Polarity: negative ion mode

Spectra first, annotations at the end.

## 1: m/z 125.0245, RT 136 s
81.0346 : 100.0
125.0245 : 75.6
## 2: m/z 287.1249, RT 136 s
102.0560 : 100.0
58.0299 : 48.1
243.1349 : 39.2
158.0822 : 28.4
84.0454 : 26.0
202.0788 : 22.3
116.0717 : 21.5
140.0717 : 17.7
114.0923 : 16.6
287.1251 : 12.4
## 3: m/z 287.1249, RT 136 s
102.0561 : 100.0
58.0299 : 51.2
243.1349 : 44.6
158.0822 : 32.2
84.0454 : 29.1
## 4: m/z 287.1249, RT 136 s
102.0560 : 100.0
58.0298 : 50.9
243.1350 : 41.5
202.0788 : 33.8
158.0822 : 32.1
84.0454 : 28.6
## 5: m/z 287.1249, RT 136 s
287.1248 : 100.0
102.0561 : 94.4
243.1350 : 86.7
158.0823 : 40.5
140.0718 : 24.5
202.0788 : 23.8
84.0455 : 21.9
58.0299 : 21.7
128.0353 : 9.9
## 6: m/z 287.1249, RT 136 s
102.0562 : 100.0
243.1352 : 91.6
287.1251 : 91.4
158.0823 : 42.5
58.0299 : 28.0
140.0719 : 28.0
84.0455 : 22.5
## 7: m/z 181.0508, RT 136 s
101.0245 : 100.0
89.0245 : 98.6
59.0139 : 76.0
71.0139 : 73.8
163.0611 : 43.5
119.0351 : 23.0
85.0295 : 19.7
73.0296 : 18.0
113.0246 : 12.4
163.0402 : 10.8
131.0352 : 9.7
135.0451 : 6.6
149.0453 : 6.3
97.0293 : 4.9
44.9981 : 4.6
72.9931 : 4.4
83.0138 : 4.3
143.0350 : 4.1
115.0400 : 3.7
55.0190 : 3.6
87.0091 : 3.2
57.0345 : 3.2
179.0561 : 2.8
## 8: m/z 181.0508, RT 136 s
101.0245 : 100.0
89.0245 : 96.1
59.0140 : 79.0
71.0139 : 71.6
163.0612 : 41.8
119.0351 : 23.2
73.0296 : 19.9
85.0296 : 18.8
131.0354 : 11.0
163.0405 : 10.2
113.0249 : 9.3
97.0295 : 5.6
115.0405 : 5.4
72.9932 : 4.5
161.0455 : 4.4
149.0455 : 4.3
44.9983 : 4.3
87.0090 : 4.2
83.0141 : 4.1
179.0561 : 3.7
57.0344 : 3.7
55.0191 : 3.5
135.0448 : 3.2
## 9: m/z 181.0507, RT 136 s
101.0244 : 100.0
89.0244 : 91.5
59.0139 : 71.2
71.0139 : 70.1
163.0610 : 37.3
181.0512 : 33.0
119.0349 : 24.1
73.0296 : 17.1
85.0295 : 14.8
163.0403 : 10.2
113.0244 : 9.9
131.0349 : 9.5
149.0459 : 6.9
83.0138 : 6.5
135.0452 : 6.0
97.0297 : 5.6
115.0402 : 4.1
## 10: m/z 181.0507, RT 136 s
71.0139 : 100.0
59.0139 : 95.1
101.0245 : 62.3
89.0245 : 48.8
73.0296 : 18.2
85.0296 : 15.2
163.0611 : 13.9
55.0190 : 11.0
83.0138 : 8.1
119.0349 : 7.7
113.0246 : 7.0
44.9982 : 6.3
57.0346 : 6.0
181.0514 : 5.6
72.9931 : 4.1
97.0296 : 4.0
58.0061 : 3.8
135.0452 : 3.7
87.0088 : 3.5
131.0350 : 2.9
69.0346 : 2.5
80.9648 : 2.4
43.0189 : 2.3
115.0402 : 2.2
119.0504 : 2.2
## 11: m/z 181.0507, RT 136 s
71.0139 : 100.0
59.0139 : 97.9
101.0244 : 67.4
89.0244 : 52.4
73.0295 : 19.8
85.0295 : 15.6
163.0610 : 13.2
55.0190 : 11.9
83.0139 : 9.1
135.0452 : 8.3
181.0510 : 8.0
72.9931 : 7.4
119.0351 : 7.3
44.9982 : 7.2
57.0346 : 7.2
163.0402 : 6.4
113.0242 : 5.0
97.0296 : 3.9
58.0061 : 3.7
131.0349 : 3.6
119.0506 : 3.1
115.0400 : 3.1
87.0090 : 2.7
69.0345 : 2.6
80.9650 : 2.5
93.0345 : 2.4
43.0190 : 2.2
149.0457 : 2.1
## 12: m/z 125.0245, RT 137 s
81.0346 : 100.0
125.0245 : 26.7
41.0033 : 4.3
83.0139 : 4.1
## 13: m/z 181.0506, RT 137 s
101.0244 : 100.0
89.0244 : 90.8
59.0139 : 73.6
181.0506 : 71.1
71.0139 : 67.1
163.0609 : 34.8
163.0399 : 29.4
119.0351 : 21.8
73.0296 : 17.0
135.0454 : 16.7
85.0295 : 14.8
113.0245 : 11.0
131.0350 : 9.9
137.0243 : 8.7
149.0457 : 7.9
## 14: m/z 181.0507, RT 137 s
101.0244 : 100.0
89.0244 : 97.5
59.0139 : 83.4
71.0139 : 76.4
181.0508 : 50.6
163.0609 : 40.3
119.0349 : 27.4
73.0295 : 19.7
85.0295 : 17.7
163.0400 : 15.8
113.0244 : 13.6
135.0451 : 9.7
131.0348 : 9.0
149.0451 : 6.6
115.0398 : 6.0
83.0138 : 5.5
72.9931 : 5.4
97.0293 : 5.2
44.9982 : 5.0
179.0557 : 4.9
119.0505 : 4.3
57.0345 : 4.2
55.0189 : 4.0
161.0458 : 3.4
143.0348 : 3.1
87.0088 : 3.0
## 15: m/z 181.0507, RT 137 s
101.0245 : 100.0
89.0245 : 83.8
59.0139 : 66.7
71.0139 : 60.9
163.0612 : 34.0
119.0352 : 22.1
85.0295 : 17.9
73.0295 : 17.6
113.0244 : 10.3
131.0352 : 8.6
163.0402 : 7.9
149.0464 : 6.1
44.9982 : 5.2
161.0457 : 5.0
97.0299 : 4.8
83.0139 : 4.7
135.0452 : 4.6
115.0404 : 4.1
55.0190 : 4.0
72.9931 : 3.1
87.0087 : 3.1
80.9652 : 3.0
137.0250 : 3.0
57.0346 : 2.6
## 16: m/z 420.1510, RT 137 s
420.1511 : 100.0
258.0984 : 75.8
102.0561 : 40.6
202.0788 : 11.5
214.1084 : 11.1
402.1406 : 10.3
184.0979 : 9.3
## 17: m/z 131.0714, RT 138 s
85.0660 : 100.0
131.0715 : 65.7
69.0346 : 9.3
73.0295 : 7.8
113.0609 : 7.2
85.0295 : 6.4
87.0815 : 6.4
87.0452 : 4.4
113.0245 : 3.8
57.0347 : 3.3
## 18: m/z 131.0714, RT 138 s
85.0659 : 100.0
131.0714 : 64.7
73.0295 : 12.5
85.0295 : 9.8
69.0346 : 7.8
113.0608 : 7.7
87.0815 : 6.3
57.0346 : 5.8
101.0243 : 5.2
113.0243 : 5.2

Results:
1 (125.0245): C6H5O3-; most likely C6H6O3 as [M-H]-. No structure assigned. Confidence 0.96.
Peak formulas, by exact mass: m/z 125.0245 C6H5O3- (precursor); m/z 81.0346 C5H5O-
Ranked candidates for C6H6O3 [M-H]-: 4-Hydroxy-6-methyl-2-pyrone, Cc1cc(O)cc(=O)o1 (0.16); none of these (0.84)
2 (287.1249): C12H19N2O6-; most likely C12H20N2O6 as [M-H]-. No structure assigned. Likely class: Carboxylic acids and derivatives.
Peak formulas, by exact mass: m/z 287.1251 C12H19N2O6- (precursor); m/z 243.1349 C11H19N2O4-; m/z 158.0822 C7H12NO3-; m/z 140.0717 C7H10NO2-; m/z 116.0717 C5H10NO2-; m/z 114.0923 C6H12NO-; m/z 102.0560 C4H8NO2-; m/z 84.0454 C4H6NO-; m/z 58.0299 C2H4NO-
Ranked candidates for C12H20N2O6 [M-H]-: CC(=O)NC(CCCC(=O)NCCCC(=O)O)C(=O)O (in silico) (0.06); CC(=O)NCCCCC(=O)NC(CCC(=O)O)C(=O)O (in silico) (0.05); none of these (0.89)
3 (287.1249): C12H19N2O6-; most likely C12H20N2O6 as [M-H]-. No structure assigned. Likely class: Carboxylic acids and derivatives. Confidence 0.96.
Peak formulas, by exact mass: m/z 243.1349 C11H19N2O4-; m/z 158.0822 C7H12NO3-; m/z 102.0561 C4H8NO2-; m/z 84.0454 C4H6NO-; m/z 58.0299 C2H4NO-
Ranked candidates for C12H20N2O6 [M-H]-: CC(=O)NC(CCCC(=O)NCCCC(=O)O)C(=O)O (in silico) (0.06); CC(=O)NCCCCC(=O)NC(CCC(=O)O)C(=O)O (in silico) (0.05); none of these (0.89)
4 (287.1249): C12H19N2O6-; most likely C12H20N2O6 as [M-H]-. No structure assigned. Likely class: Carboxylic acids and derivatives.
Peak formulas, by exact mass: m/z 243.1350 C11H19N2O4-; m/z 158.0822 C7H12NO3-; m/z 102.0560 C4H8NO2-; m/z 84.0454 C4H6NO-; m/z 58.0298 C2H4NO-
Ranked candidates for C12H20N2O6 [M-H]-: CC(=O)NC(CCCC(=O)NCCCC(=O)O)C(=O)O (in silico) (0.06); CC(=O)NCCCCC(=O)NC(CCC(=O)O)C(=O)O (in silico) (0.05); none of these (0.89)
5 (287.1249): C12H19N2O6-; most likely C12H20N2O6 as [M-H]-. No structure assigned. Likely class: Carboxylic acids and derivatives. Confidence 0.96.
Peak formulas, by exact mass: m/z 287.1248 C12H19N2O6- (precursor); m/z 243.1350 C11H19N2O4-; m/z 158.0823 C7H12NO3-; m/z 140.0718 C7H10NO2-; m/z 128.0353 C5H6NO3-; m/z 102.0561 C4H8NO2-; m/z 84.0455 C4H6NO-; m/z 58.0299 C2H4NO-
Ranked candidates for C12H20N2O6 [M-H]-: CC(=O)NC(CCCC(=O)NCCCC(=O)O)C(=O)O (in silico) (0.06); CC(=O)NCCCCC(=O)NC(CCC(=O)O)C(=O)O (in silico) (0.05); none of these (0.89)
6 (287.1249): C12H19N2O6-; most likely C12H20N2O6 as [M-H]-. No structure assigned. Likely class: Carboxylic acids and derivatives. Confidence 0.96.
Peak formulas, by exact mass: m/z 287.1251 C12H19N2O6- (precursor); m/z 243.1352 C11H19N2O4-; m/z 158.0823 C7H12NO3-; m/z 140.0719 C7H10NO2-; m/z 102.0562 C4H8NO2-; m/z 84.0455 C4H6NO-; m/z 58.0299 C2H4NO-
Ranked candidates for C12H20N2O6 [M-H]-: CC(=O)NC(CCCC(=O)NCCCC(=O)O)C(=O)O (in silico) (0.06); CC(=O)NCCCCC(=O)NC(CCC(=O)O)C(=O)O (in silico) (0.05); none of these (0.89)
7 (181.0508): Ion formula C9H9O4-; adduct and structure open. Confidence 1.00.
Peak formulas, by exact mass: m/z 163.0402 C9H7O3-; m/z 143.0350 C6H7O4-; m/z 135.0451 C8H7O2-; m/z 131.0352 C5H7O4-; m/z 113.0246 C5H5O3-; m/z 101.0245 C4H5O3-; m/z 97.0293 C5H5O2-; m/z 89.0245 C3H5O3-; m/z 85.0295 C4H5O2-; m/z 83.0138 C4H3O2-; m/z 73.0296 C3H5O2-; m/z 72.9931 C2HO3-; m/z 71.0139 C3H3O2-; m/z 59.0139 C2H3O2-; m/z 44.9981 CHO2-
8 (181.0508): Ion formula C9H9O4-; adduct and structure open.
Peak formulas, by exact mass: m/z 163.0405 C9H7O3-; m/z 131.0354 C5H7O4-; m/z 115.0405 C5H7O3-; m/z 113.0249 C5H5O3-; m/z 101.0245 C4H5O3-; m/z 97.0295 C5H5O2-; m/z 89.0245 C3H5O3-; m/z 87.0090 C3H3O3-; m/z 85.0296 C4H5O2-; m/z 83.0141 C4H3O2-; m/z 73.0296 C3H5O2-; m/z 72.9932 C2HO3-; m/z 71.0139 C3H3O2-; m/z 59.0140 C2H3O2-; m/z 44.9983 CHO2-
9 (181.0507): Ion formula C9H9O4-; adduct and structure open. Confidence 1.00.
Peak formulas, by exact mass: m/z 181.0512 C9H9O4- (precursor); m/z 163.0403 C9H7O3-; m/z 135.0452 C8H7O2-; m/z 131.0349 C5H7O4-; m/z 115.0402 C5H7O3-; m/z 113.0244 C5H5O3-; m/z 101.0244 C4H5O3-; m/z 97.0297 C5H5O2-; m/z 89.0244 C3H5O3-; m/z 85.0295 C4H5O2-; m/z 83.0138 C4H3O2-; m/z 73.0296 C3H5O2-; m/z 71.0139 C3H3O2-; m/z 59.0139 C2H3O2-
10 (181.0507): Ion formula C9H9O4-; adduct and structure open.
Peak formulas, by exact mass: m/z 181.0514 C9H9O4- (precursor); m/z 113.0246 C5H5O3-; m/z 101.0245 C4H5O3-; m/z 89.0245 C3H5O3-; m/z 85.0296 C4H5O2-; m/z 83.0138 C4H3O2-; m/z 73.0296 C3H5O2-; m/z 72.9931 C2HO3-; m/z 71.0139 C3H3O2-; m/z 59.0139 C2H3O2-; m/z 57.0346 C3H5O-; m/z 55.0190 C3H3O-; m/z 44.9982 CHO2-
11 (181.0507): Ion formula C9H9O4-; adduct and structure open. Confidence 1.00.
Peak formulas, by exact mass: m/z 181.0510 C9H9O4- (precursor); m/z 163.0402 C9H7O3-; m/z 135.0452 C8H7O2-; m/z 113.0242 C5H5O3-; m/z 101.0244 C4H5O3-; m/z 89.0244 C3H5O3-; m/z 85.0295 C4H5O2-; m/z 83.0139 C4H3O2-; m/z 73.0295 C3H5O2-; m/z 72.9931 C2HO3-; m/z 71.0139 C3H3O2-; m/z 59.0139 C2H3O2-; m/z 57.0346 C3H5O-; m/z 55.0190 C3H3O-; m/z 44.9982 CHO2-
12 (125.0245): C6H5O3-; most likely C6H6O3 as [M-H]-. No structure assigned.
Peak formulas, by exact mass: m/z 125.0245 C6H5O3- (precursor); m/z 83.0139 C4H3O2-; m/z 81.0346 C5H5O-; m/z 41.0033 C2HO-
13 (181.0506): Ion formula C9H9O4-; adduct and structure open. Confidence 1.00.
Peak formulas, by exact mass: m/z 181.0506 C9H9O4- (precursor); m/z 163.0399 C9H7O3-; m/z 137.0243 C7H5O3-; m/z 135.0454 C8H7O2-; m/z 131.0350 C5H7O4-; m/z 113.0245 C5H5O3-; m/z 101.0244 C4H5O3-; m/z 89.0244 C3H5O3-; m/z 85.0295 C4H5O2-; m/z 73.0296 C3H5O2-; m/z 71.0139 C3H3O2-; m/z 59.0139 C2H3O2-
14 (181.0507): Ion formula C9H9O4-; adduct and structure open.
Peak formulas, by exact mass: m/z 181.0508 C9H9O4- (precursor); m/z 163.0400 C9H7O3-; m/z 135.0451 C8H7O2-; m/z 131.0348 C5H7O4-; m/z 119.0505 C8H7O-; m/z 115.0398 C5H7O3-; m/z 113.0244 C5H5O3-; m/z 101.0244 C4H5O3-; m/z 97.0293 C5H5O2-; m/z 89.0244 C3H5O3-; m/z 85.0295 C4H5O2-; m/z 83.0138 C4H3O2-; m/z 73.0295 C3H5O2-; m/z 72.9931 C2HO3-; m/z 71.0139 C3H3O2-; m/z 59.0139 C2H3O2-; m/z 57.0345 C3H5O-; m/z 44.9982 CHO2-
15 (181.0507): Ion formula C9H9O4-; adduct and structure open.
Peak formulas, by exact mass: m/z 163.0402 C9H7O3-; m/z 135.0452 C8H7O2-; m/z 131.0352 C5H7O4-; m/z 115.0404 C5H7O3-; m/z 113.0244 C5H5O3-; m/z 101.0245 C4H5O3-; m/z 97.0299 C5H5O2-; m/z 89.0245 C3H5O3-; m/z 85.0295 C4H5O2-; m/z 83.0139 C4H3O2-; m/z 73.0295 C3H5O2-; m/z 71.0139 C3H3O2-; m/z 59.0139 C2H3O2-; m/z 44.9982 CHO2-
16 (420.1510): C17H26NO11-; most likely C17H27NO11 as [M-H]-. No structure assigned. Confidence 0.73.
Peak formulas, by exact mass: m/z 420.1511 C17H26NO11- (precursor); m/z 402.1406 C17H24NO10-; m/z 258.0984 C11H16NO6-; m/z 214.1084 C10H16NO4-; m/z 184.0979 C9H14NO3-; m/z 102.0561 C4H8NO2-
17 (131.0714): Ion formula C6H11O3-; adduct and structure open.
Peak formulas, by exact mass: m/z 131.0715 C6H11O3- (precursor); m/z 113.0609 C6H9O2-; m/z 87.0815 C5H11O-; m/z 87.0452 C4H7O2-; m/z 85.0660 C5H9O-; m/z 85.0295 C4H5O2-; m/z 73.0295 C3H5O2-; m/z 69.0346 C4H5O-
18 (131.0714): Ion formula C6H11O3-; adduct and structure open. Confidence 1.00.
Peak formulas, by exact mass: m/z 131.0714 C6H11O3- (precursor); m/z 113.0608 C6H9O2-; m/z 101.0243 C4H5O3-; m/z 87.0815 C5H11O-; m/z 85.0659 C5H9O-; m/z 85.0295 C4H5O2-; m/z 73.0295 C3H5O2-; m/z 69.0346 C4H5O-; m/z 57.0346 C3H5O-
